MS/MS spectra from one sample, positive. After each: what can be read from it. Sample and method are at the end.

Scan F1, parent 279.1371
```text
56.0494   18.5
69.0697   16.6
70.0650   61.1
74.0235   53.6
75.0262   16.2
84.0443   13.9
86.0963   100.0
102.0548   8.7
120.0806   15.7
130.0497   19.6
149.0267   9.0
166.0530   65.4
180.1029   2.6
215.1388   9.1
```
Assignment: Ion C11H23N2O4S+, likely [M+H]+ of C11H22N2O4S; structure open. (p = 1.00). Observed at 7.9 min. Energy setting: 50.
Peaks:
  56.0494 C3H6N+
  69.0697 C5H9+
  70.0650 C4H8N+
  74.0235 C2H4NO2+
  84.0443 C4H6NO+
  86.0963 C5H12N+
  102.0548 C4H8NO2+
  120.0806 C8H10N+
  130.0497 C5H8NO3+
  149.0267 C5H9O3S+
  166.0530 C5H12NO3S+
  215.1388 C10H19N2O3+ (loss of CH4OS)
Chance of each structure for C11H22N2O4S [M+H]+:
  Ile-Met(O), CCC(C)C(N)C(=O)NC(CC[S+](C)[O-])C(=O)O (32%)
  CC(C)CC(N)C(=O)NC(CCS(C)=O)C(=O)O (9%)
  none of these (59%)

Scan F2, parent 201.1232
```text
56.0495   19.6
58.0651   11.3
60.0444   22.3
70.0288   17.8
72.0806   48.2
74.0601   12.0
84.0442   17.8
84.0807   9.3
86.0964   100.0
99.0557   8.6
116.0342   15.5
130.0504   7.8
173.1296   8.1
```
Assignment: The ion is C9H17N2O3+. (p = 1.00). Observed at 7.9 min. Energy setting: 50.
Peaks:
  56.0495 C3H6N+
  58.0651 C3H8N+
  60.0444 C2H6NO+
  70.0288 C3H4NO+
  72.0806 C4H10N+
  74.0601 C3H8NO+
  84.0442 C4H6NO+
  84.0807 C5H10N+
  86.0964 C5H12N+
  99.0557 C4H7N2O+
  116.0342 C4H6NO3+ (loss of C5H11N)
  130.0504 C5H8NO3+ (loss of C4H9N)

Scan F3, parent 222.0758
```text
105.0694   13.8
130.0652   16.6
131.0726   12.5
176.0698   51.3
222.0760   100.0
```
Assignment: Ion C11H12NO4+, likely [M+H]+ of C11H11NO4; structure open. (p = 0.98). Observed at 8.0 min. Energy setting: 50.
Peaks:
  105.0694 C8H9+
  130.0652 C9H8N+ (loss of C2H4O4)
  131.0726 C9H9N+•
  176.0698 C10H10NO2+ (loss of CH2O2)
  222.0760 C11H12NO4+ (precursor)

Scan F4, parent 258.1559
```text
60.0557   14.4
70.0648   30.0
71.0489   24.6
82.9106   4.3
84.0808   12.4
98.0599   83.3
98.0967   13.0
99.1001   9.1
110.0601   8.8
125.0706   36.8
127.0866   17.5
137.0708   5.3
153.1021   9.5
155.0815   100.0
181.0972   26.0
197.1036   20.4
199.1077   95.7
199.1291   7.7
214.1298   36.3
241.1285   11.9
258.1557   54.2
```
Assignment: Ion C10H20N5O3+, likely [M+H]+ of C10H19N5O3; structure open. (p = 0.96). Observed at 7.9 min. Energy setting: 50.
Peaks:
  70.0648 C4H8N+
  71.0489 C4H7O+
  84.0808 C5H10N+
  98.0599 C5H8NO+
  98.0967 C6H12N+
  110.0601 C6H8NO+
  125.0706 C6H9N2O+
  127.0866 C6H11N2O+
  137.0708 C7H9N2O+
  153.1021 C8H13N2O+
  155.0815 C7H11N2O2+
  181.0972 C9H13N2O2+ (loss of CH7N3O)
  197.1036 C8H13N4O2+ (loss of C2H7NO)
  199.1077 C9H15N2O3+ (loss of CH5N3)
  214.1298 C8H16N5O2+ (loss of C2H4O)
  241.1285 C10H17N4O3+ (loss of NH3)
  258.1557 C10H20N5O3+ (precursor)
Chance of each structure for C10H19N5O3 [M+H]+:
  CC(O)C1NC(=O)C(CCCNC(=N)N)NC1=O (in silico) (22%)
  none of these (78%)

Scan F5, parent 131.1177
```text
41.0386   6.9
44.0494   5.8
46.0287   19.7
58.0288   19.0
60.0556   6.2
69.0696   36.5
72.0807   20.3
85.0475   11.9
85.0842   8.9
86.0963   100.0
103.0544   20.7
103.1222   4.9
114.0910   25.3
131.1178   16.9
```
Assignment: Ion C6H15N2O+, likely [M+H]+ of C6H14N2O; structure open. Class: Carboxylic acids and derivatives. (p = 0.97). Observed at 8.0 min. Energy setting: 50.
Peaks:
  41.0386 C3H5+ (loss of C3H10N2O)
  44.0494 C2H6N+ (loss of C4H9NO)
  46.0287 CH4NO+ (loss of C5H11N)
  58.0288 C2H4NO+ (loss of C4H11N)
  69.0696 C5H9+ (loss of CH6N2O)
  72.0807 C4H10N+ (loss of C2H5NO)
  86.0963 C5H12N+ (loss of CH3NO)
  103.1222 C5H15N2+ (loss of CO)
  114.0910 C6H12NO+ (loss of NH3)
  131.1178 C6H15N2O+ (precursor)
Chance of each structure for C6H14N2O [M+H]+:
  N-(5-aminopentyl)formamide, NCCCCCNC=O (45%)
  none of these (55%)

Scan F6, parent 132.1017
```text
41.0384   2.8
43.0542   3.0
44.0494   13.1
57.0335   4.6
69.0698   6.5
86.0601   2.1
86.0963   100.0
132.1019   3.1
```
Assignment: [M+H]+ of C6H13NO2. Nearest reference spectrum Leucine, C(N)(CC(C)C)C(=O)O; the fit is partial, so an isomer is as likely. Alternative with the same formula: Norleucine (CCCCC(N)C(=O)O). Class: Organic acids and derivatives > Carboxylic acids and derivatives. Observed at 7.9 min. Energy setting: 50.
Peaks:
  41.0384 C3H5+ (loss of C3H9NO2)
  43.0542 C3H7+ (loss of C3H7NO2)
  44.0494 C2H6N+ (loss of C4H8O2)
  69.0698 C5H9+ (loss of CH5NO2)
  86.0963 C5H12N+ (loss of CH2O2)
  132.1019 C6H14NO2+ (precursor)

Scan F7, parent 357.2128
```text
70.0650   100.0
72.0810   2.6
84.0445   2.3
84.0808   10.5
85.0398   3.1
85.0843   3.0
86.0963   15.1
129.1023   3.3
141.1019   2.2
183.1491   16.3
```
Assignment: Ion C16H29N4O5+, likely [M+H]+ of C16H28N4O5; structure open. (p = 0.99). Observed at 8.0 min. Energy setting: 50.
Peaks:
  70.0650 C4H8N+
  84.0808 C5H10N+
  86.0963 C5H12N+
  183.1491 C10H19N2O+

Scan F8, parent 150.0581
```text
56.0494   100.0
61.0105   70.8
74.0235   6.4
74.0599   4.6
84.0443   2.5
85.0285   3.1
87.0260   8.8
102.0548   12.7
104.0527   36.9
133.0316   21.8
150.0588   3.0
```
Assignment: Neutral formula C5H11NO2S ([M+H]+); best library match Methionine, SMILES NC(CCSC)C(=O)O. Class: Carboxylic acids and derivatives. Observed at 7.9 min. Energy setting: 50.
Peaks:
  56.0494 C3H6N+ (loss of C2H6O2S)
  61.0105 C2H5S+ (loss of C3H7NO2)
  74.0235 C2H4NO2+ (loss of C3H8S)
  74.0599 C3H8NO+ (loss of C2H4OS)
  84.0443 C4H6NO+ (loss of CH6OS)
  85.0285 C4H5O2+ (loss of CH7NS)
  87.0260 C4H7S+ (loss of CH5NO2)
  102.0548 C4H8NO2+ (loss of CH4S)
  104.0527 C4H10NS+ (loss of CH2O2)
  133.0316 C5H9O2S+ (loss of NH3)
  150.0588 C5H12NO2S+ (precursor)

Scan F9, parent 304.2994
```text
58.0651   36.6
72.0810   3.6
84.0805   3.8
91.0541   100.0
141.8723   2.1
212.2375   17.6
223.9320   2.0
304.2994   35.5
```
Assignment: The ion is C21H38N+. Class: Benzene and substituted derivatives. (p = 1.00). Observed at 8.0 min. Energy setting: 50.
Peaks:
  58.0651 C3H8N+
  91.0541 C7H7+
  212.2375 C14H30N+ (loss of C7H8)
  304.2994 C21H38N+ (precursor)

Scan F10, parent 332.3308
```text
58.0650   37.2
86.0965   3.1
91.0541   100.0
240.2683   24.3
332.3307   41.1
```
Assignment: The ion is C23H42N+. (p = 1.00). Observed at 7.9 min. Energy setting: 50.
Peaks:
  58.0650 C3H8N+
  91.0541 C7H7+
  240.2683 C16H34N+ (loss of C7H8)
  332.3307 C23H42N+ (precursor)

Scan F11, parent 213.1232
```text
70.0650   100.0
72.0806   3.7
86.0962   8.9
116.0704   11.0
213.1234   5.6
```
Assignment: The ion is C10H17N2O3+. Class: Carboxylic acids and derivatives. (p = 1.00). Observed at 7.9 min. Energy setting: 50.
Peaks:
  70.0650 C4H8N+
  86.0962 C5H12N+
  116.0704 C5H10NO2+ (loss of C5H7NO)
  213.1234 C10H17N2O3+ (precursor)

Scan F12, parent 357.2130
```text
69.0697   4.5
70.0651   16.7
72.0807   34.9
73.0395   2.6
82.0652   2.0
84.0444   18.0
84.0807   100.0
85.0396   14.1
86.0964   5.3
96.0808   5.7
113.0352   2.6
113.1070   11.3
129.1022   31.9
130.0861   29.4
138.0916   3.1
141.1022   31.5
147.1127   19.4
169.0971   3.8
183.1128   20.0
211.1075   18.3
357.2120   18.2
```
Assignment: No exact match. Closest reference: PyroGlu-Pro-Lys, NCCCCC(NC(=O)C1CCCN1C(=O)C1CCC(=O)N1)C(=O)O ([M+H]+ 355.1976), shifted by +2.0157 (+H2). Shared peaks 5, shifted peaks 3. Ion C16H29N4O5+, neutral C16H28N4O5. The formula is firmer than the structure. Observed at 7.9 min. Energy setting: 50.
Peaks:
  70.0651 C4H8N+
  72.0807 C4H10N+
  84.0444 C4H6NO+
  84.0807 C5H10N+
  86.0964 C5H12N+
  129.1022 C6H13N2O+
  130.0861 C6H12NO2+
  147.1127 C6H15N2O2+
  183.1128 C9H15N2O2+
  211.1075 C10H15N2O3+
  357.2120 C16H29N4O5+ (precursor)

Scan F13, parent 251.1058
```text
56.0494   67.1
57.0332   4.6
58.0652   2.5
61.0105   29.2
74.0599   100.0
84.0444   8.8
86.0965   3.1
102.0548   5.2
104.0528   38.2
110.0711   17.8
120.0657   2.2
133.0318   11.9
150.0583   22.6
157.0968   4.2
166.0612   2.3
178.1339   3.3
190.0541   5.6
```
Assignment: C9H18N2O4S, [M+H]+: Thr-Met or an isomer (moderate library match). CSCCC(NC(=O)C(N)C(C)O)C(=O)O. Observed at 7.9 min. Energy setting: 50.
Peaks:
  56.0494 C3H6N+
  57.0332 C3H5O+
  58.0652 C3H8N+
  61.0105 C2H5S+
  74.0599 C3H8NO+
  84.0444 C4H6NO+
  86.0965 C5H12N+
  102.0548 C4H8NO2+
  104.0528 C4H10NS+
  133.0318 C5H9O2S+
  150.0583 C5H12NO2S+
  157.0968 C7H13N2O2+ (loss of C2H6O2S)
  190.0541 C7H12NO3S+ (loss of C2H7NO)

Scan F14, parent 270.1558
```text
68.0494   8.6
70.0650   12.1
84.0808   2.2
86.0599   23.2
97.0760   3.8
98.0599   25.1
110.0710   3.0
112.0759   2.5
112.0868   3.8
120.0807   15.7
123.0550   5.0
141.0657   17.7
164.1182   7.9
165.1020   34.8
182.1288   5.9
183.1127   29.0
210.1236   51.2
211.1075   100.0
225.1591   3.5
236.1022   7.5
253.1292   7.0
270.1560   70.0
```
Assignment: Ion C11H20N5O3+, likely [M+H]+ of C11H19N5O3; structure open. Class: Carboxylic acids and derivatives. (p = 0.99). Observed at 7.9 min. Energy setting: 50.
Peaks:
  68.0494 C4H6N+
  70.0650 C4H8N+
  86.0599 C4H8NO+
  98.0599 C5H8NO+
  120.0807 C8H10N+
  123.0550 C6H7N2O+
  141.0657 C6H9N2O2+
  164.1182 C9H14N3+
  165.1020 C9H13N2O+
  182.1288 C9H16N3O+ (loss of C2H4N2O2)
  183.1127 C9H15N2O2+ (loss of C2H5N3O)
  210.1236 C10H16N3O2+ (loss of CH4N2O)
  211.1075 C10H15N2O3+ (loss of CH5N3)
  253.1292 C11H17N4O3+ (loss of NH3)
  270.1560 C11H20N5O3+ (precursor)
Chance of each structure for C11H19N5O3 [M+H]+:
  N=C(N)NCCCC1NC(=O)C2CC(O)CN2C1=O (in silico) (20%)
  none of these (80%)

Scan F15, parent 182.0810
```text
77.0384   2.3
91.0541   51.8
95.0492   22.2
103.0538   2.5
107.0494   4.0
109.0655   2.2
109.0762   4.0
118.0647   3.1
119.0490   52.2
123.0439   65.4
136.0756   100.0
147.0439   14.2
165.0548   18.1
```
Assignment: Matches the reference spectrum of Tyrosine. Formula C9H11NO3, ion [M+H]+, structure NC(Cc1ccc(O)cc1)C(=O)O. Class: Organic acids and derivatives > Carboxylic acids and derivatives. Observed at 7.9 min. Energy setting: 50.
Peaks:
  91.0541 C7H7+ (loss of C2H5NO3)
  95.0492 C6H7O+ (loss of C3H5NO2)
  103.0538 C8H7+ (loss of CH5NO3)
  107.0494 C7H7O+ (loss of C2H5NO2)
  109.0655 C7H9O+ (loss of C2H3NO2)
  118.0647 C8H8N+ (loss of CH2O2 + H2O)
  119.0490 C8H7O+ (loss of CH5NO2)
  123.0439 C7H7O2+ (loss of C2H5NO)
  136.0756 C8H10NO+ (loss of CH2O2)
  147.0439 C9H7O2+ (loss of H2O + NH3)
  165.0548 C9H9O3+ (loss of NH3)

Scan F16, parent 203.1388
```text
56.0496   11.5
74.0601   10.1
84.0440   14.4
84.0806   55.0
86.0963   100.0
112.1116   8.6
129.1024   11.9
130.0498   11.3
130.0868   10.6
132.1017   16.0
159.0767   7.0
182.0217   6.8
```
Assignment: Ion C9H19N2O3+, likely [M+H]+ of C9H18N2O3; structure open. Class: Carboxylic acids and derivatives. (p = 0.95). Observed at 7.9 min. Energy setting: 50.
Peaks:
  56.0496 C3H6N+
  74.0601 C3H8NO+
  84.0440 C4H6NO+
  84.0806 C5H10N+
  86.0963 C5H12N+
  112.1116 C7H14N+ (loss of C2H5NO3)
  129.1024 C6H13N2O+ (loss of C3H6O2)
  130.0498 C5H8NO3+ (loss of C4H11N)
  130.0868 C6H12NO2+ (loss of C3H7NO)
  132.1017 C6H14NO2+ (loss of C3H5NO)
  159.0767 C6H11N2O3+ (loss of C3H8)
Chance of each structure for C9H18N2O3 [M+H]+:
  Ala-Ile, CCC(C)C(NC(=O)C(C)N)C(=O)O (13%)
  Ala-Leu, CC(C)CC(NC(=O)C(C)N)C(=O)O (4%)
  none of these (83%)

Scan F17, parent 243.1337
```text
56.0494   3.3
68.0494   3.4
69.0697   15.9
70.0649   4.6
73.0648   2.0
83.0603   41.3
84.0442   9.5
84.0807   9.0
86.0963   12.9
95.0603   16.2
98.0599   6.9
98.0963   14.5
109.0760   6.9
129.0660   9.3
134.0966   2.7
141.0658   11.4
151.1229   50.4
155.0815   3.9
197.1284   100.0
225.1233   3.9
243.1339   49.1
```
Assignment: Ion C11H19N2O4+, likely [M+H]+ of C11H18N2O4; structure open. (p = 0.98). Observed at 7.9 min. Energy setting: 50.
Peaks:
  69.0697 C5H9+
  70.0649 C4H8N+
  83.0603 C4H7N2+
  84.0442 C4H6NO+
  84.0807 C5H10N+
  86.0963 C5H12N+
  95.0603 C5H7N2+
  98.0599 C5H8NO+
  98.0963 C6H12N+
  109.0760 C6H9N2+
  129.0660 C5H9N2O2+
  141.0658 C6H9N2O2+
  151.1229 C9H15N2+ (loss of C2H4O4)
  197.1284 C10H17N2O2+ (loss of CH2O2)
  243.1339 C11H19N2O4+ (precursor)

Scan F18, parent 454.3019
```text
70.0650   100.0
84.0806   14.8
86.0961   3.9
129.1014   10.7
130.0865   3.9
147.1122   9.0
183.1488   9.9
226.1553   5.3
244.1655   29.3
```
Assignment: The ion is C22H40N5O5+. Class: Polypeptides. (p = 1.00). Observed at 7.9 min. Energy setting: 50.
Peaks:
  70.0650 C4H8N+
  84.0806 C5H10N+
  129.1014 C6H13N2O+
  147.1122 C6H15N2O2+
  183.1488 C10H19N2O+
  226.1553 C11H20N3O2+
  244.1655 C11H22N3O3+

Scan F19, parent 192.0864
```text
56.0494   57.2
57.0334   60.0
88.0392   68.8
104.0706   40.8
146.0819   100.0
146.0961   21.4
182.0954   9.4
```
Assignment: Ion C7H14NO5+, likely [M+H]+ of C7H13NO5; structure open. Class: Carboxylic acids and derivatives. (p = 0.97). Observed at 7.9 min. Energy setting: 50.
Peaks:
  56.0494 C3H6N+
  57.0334 C3H5O+
  88.0392 C3H6NO2+
  104.0706 C4H10NO2+ (loss of C3H4O3)
  146.0819 C6H12NO3+ (loss of CH2O2)
Chance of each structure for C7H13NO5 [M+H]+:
  CC1(C(=O)O)NC(CO)(CO)CO1 (34%)
  none of these (66%)

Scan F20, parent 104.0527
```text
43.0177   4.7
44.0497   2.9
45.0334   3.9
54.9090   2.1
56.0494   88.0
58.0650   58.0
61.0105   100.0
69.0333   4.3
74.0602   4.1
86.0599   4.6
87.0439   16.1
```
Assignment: The ion is C4H10NS+. Possibly formed in the source. (p = 1.00). Observed at 7.9 min. Energy setting: 50.
Peaks:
  56.0494 C3H6N+ (loss of CH4S)
  58.0650 C3H8N+ (loss of CH2S)
  61.0105 C2H5S+ (loss of C2H5N)

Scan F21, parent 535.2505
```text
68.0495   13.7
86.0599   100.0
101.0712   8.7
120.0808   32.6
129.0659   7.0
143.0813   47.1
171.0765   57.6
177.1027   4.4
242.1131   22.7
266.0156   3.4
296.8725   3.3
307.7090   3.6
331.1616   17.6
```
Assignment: Ion C24H35N6O8+, likely [M+H]+ of C24H34N6O8; structure open. Class: Carboxylic acids and derivatives. (p = 0.99). Observed at 7.9 min. Energy setting: 50.
Peaks:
  68.0495 C4H6N+
  86.0599 C4H8NO+
  101.0712 C4H9N2O+
  120.0808 C8H10N+
  129.0659 C5H9N2O2+
  143.0813 C6H11N2O2+
  171.0765 C7H11N2O3+
  177.1027 C10H13N2O+
  242.1131 C10H16N3O4+
  331.1616 C13H23N4O6+
Chance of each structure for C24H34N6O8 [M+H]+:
  CC(NC(=O)C(C)NC(=O)CNC(=O)C1CC(O)CN1C(=O)C(Cc1ccccc1)NC(=O)CN)C(=O)O (in silico) (14%)
  none of these (86%)

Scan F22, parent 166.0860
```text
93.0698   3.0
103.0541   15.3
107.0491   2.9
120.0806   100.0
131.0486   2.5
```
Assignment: [M+H]+, C9H11NO2, NC(Cc1ccccc1)C(=O)O, Phenylalanine [level 2]. Class: Carboxylic acids and derivatives. Observed at 8.0 min. Energy setting: 50.
Peaks:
  93.0698 C7H9+ (loss of C2H3NO2)
  103.0541 C8H7+ (loss of CH5NO2)
  107.0491 C7H7O+ (loss of C2H5NO)
  120.0806 C8H10N+ (loss of CH2O2)
  131.0486 C9H7O+ (loss of H2O + NH3)

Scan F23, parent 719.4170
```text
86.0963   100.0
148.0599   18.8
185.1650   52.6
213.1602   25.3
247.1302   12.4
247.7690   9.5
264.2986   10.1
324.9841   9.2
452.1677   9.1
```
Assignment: The ion is C32H59N6O12+. (p = 0.97). Observed at 7.9 min. Energy setting: 50.
Peaks:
  86.0963 C5H12N+
  148.0599 C5H10NO4+
  185.1650 C10H21N2O+
  213.1602 C11H21N2O2+
  247.1302 C11H15N6O+
Chance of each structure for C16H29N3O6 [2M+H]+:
  Leu-Val-Glu, CC(C)CC(N)C(=O)NC(C(=O)NC(CCC(=O)O)C(=O)O)C(C)C (13%)
  Ile-Val-Glu, CCC(C)C(N)C(=O)NC(C(=O)NC(CCC(=O)O)C(=O)O)C(C)C (5%)
  none of these (82%)

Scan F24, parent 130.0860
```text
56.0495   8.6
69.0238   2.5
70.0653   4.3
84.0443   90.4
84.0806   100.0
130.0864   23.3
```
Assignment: The ion is C6H12NO2+. Class: Carboxylic acids and derivatives. Possibly formed in the source. (p = 1.00). Observed at 8.0 min. Energy setting: 50.
Peaks:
  56.0495 C3H6N+ (loss of C3H6O2)
  70.0653 C4H8N+ (loss of C2H4O2)
  84.0443 C4H6NO+ (loss of C2H6O)
  84.0806 C5H10N+ (loss of CH2O2)
  130.0864 C6H12NO2+ (precursor)

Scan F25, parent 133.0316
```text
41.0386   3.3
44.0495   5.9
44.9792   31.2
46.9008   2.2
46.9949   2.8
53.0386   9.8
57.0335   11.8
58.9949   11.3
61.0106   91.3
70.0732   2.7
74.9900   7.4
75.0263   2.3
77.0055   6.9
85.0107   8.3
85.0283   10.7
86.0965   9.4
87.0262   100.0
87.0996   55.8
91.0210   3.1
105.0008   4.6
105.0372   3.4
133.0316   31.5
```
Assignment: The ion is C5H9O2S+. Possibly formed in the source. (p = 1.00). Observed at 7.9 min. Energy setting: 50.
Peaks:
  44.9792 CHS+ (loss of C4H8O2)
  53.0386 C4H5+ (loss of CH4O2S)
  57.0335 C3H5O+ (loss of C2H4OS)
  58.9949 C2H3S+ (loss of C3H6O2)
  61.0106 C2H5S+ (loss of C3H4O2)
  74.9900 C2H3OS+ (loss of C3H6O)
  77.0055 C2H5OS+ (loss of C3H4O)
  85.0107 C4H5S+ (loss of CH4O2)
  85.0283 C4H5O2+ (loss of CH4S)
  87.0262 C4H7S+ (loss of CH2O2)
  105.0008 C3H5O2S+ (loss of C2H4)
  133.0316 C5H9O2S+ (precursor)

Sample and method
Organism or sample type: Escherichia coli
Mass spectrometer: Thermo Orbitrap Exploris 240
Run details: material: culture supernatant; time: 0 h; dose: 4x MIC; strain: clinical isolate
Data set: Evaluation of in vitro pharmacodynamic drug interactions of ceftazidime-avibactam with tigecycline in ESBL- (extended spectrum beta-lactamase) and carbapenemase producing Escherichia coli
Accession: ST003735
